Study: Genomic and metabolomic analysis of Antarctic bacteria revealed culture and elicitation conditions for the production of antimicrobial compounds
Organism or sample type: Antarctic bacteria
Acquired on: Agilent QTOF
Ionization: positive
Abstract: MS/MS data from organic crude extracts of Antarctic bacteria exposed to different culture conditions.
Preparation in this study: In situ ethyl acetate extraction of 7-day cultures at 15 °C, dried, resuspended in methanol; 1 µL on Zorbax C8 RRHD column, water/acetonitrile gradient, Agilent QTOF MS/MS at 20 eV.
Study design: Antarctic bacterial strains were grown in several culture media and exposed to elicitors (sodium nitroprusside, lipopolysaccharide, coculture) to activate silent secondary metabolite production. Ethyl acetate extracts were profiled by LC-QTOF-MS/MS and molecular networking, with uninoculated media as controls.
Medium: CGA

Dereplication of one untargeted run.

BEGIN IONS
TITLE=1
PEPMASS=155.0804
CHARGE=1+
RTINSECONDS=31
54.032 36
55.932 274
68.046 507
70.064 999 C4H8N+
END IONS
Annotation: Likely formula C7H10N2O2 ([M+H]+, ion C7H11N2O2+).
Structure candidates for C7H10N2O2 [M+H]+, most likely first: Cyclo-prolylglycine, O=C1NCC(=O)N2CCCC12 (0.30); something else (0.70)

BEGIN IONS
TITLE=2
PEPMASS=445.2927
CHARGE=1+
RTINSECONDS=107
55.054 999 C4H7+
56.055 229
57.033 371 C3H5O+
59.048 182 C3H7O+
67.052 220 C5H7+
71.049 155 C4H7O+
77.037 331
79.053 421 C6H7+
81.068 435 C6H9+
83.049 163 C5H7O+
91.052 464 C7H7+
93.069 343 C7H9+
95.084 478 C7H11+
105.069 783 C8H9+
107.083 244
117.069 262 C9H9+
119.083 614
121.099 255
131.086 400 C10H11+
143.083 259
144.089 204
145.099 614
147.117 223 C11H15+
155.086 299 C12H11+
156.094 364
157.098 206
159.114 343
167.079 191
169.098 428
171.117 327 C13H15+
172.122 181
181.097 175
183.114 388
193.096 182
194.105 198
250.182 168
END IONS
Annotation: Likely formula C27H40O5 ([M+H]+, ion C27H41O5+).

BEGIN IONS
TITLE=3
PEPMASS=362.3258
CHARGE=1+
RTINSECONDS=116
55.039 45
55.053 52 C4H7+
56.050 56 C3H6N+
57.053 71
57.069 446 C4H9+
58.065 129 C3H8N+
59.073 21
60.042 40
68.049 24
70.064 999 C4H8N+
71.070 23
71.080 37
88.073 72
102.088 50
103.058 37
283.331 27
END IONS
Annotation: Likely formula C20H43NO4 ([M+H]+, ion C20H44NO4+). Class: Organonitrogen compounds.
Structure candidates for C20H43NO4 [M+H]+, most likely first: CCCCCCCCCCCCN(CCOCCO)CCOCCO (0.22); CCCCCCCCCCCCOCCOCCN(CCO)CCO (in silico) (0.05); something else (0.73)

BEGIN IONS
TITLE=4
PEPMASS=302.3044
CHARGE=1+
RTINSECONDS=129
53.036 266
55.039 178
55.053 234 C4H7+
57.068 999 C4H9+
59.076 274
68.048 52 C4H6N+
69.070 113 C5H9+
70.065 557 C4H8N+
83.083 145
91.051 216
107.063 148
END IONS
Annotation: Ion formula C18H40NO2+; adduct and structure open. Class: Organonitrogen compounds.
Structure candidates for C18H39NO2 [M+H]+, most likely first: 2,2'-(Tetradecylimino)diethanol, CCCCCCCCCCCCCCN(CCO)CCO (0.35); something else (0.65)

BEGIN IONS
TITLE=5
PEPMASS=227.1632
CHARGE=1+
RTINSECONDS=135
51.022 35
53.038 113 C4H5+
55.018 999 C3H3O+
55.051 86
56.018 119
57.034 373 C3H5O+
67.054 82 C5H7+
69.068 105 C5H9+
77.038 43 C6H5+
79.054 45 C6H7+
106.071 125
END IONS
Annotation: Likely formula C13H22O3 ([M+H]+, ion C13H23O3+).
Structure candidates for C13H22O3 [M+H]+, most likely first: 8-ethenoxyoctyl prop-2-enoate, C=COCCCCCCCCOC(=O)C=C (0.12); something else (0.88)

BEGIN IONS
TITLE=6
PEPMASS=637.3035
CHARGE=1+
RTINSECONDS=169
55.054 70 C4H7+
57.070 999 C4H9+
65.038 94 C5H5+
83.049 644 C5H7O+
84.051 53
91.053 99
98.983 67
105.071 56 C8H9+
117.068 64
118.072 30
119.086 63 C9H11+
129.068 34
131.084 29
132.091 83
132.999 30
133.098 50
141.068 159
142.072 35
147.115 439
148.120 62
151.016 37
159.078 23
163.014 95
175.015 121
187.011 23
227.046 51
228.048 28
239.041 24
337.020 58
END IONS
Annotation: Formula C23H46N6O13 ([M+Na]+), rings plus double bonds: 4. No structure assigned.

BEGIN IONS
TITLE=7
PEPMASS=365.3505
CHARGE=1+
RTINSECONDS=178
54.032 141 C3H4N+
55.054 999 C4H7+
56.048 240
57.070 275 C4H9+
60.079 87 C3H10N+
66.045 60
69.056 55
69.068 82
70.074 33
81.071 54 C6H9+
82.065 720 C5H8N+
83.055 24
99.091 388 C5H11N2+
109.079 51
127.043 52
168.072 40
202.005 47
336.151 22
END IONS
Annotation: Likely formula C23H44N2O ([M+H]+, ion C23H45N2O+).
Structure candidates for C23H44N2O [M+H]+, most likely first: N-(cyclopentylideneamino)octadecanamide, CCCCCCCCCCCCCCCCCC(=O)NN=C1CCCC1 (0.13); something else (0.87)

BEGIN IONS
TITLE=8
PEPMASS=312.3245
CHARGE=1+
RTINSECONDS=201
55.017 124 C3H3O+
55.054 100 C4H7+
57.071 180 C4H9+
60.078 68
67.054 72 C5H7+
71.898 36
72.044 999 C3H6NO+
83.083 146
100.074 343 C5H10NO+
101.077 48
127.020 44
END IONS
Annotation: Likely formula C20H41NO ([M+H]+, ion C20H42NO+). Class: Fatty Acyls.
